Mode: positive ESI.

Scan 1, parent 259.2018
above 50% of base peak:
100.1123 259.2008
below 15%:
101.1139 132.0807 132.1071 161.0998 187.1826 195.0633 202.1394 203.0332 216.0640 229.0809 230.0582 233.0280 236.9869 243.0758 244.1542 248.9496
Likely formula C13H26N2O3 ([M+H]+, ion C13H27N2O3+). Likely class: Carboxylic acids and derivatives. Estimated probability 0.91. Retention 1.9 min.
Peak formulas, by exact mass: 100.1123 C6H14N+; 259.2008 C13H27N2O3+ (precursor)
Candidates for C13H26N2O3 [M+H]+, with the chance of each: 0.11 CC(C)CC(NC(=O)C(C(C)C)N(C)C)C(=O)O; 0.08 CNC(CC(C)C)C(=O)NC(CC(C)C)C(=O)O; 0.81 something else

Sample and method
Source: Homo sapiens
Instrument: impact
Preparation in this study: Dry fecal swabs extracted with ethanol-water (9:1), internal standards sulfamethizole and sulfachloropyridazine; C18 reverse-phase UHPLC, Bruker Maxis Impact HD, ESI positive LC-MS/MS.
Sample metadata: extract: ethanol-water (9:1); time: day 18; clinical group: healthy; method: C18 reverse phase, ESI positive, Maxis Impact HD; material: feces
Dataset: Malawi Legume Study
Tags: Stool, metabolomics
Accession: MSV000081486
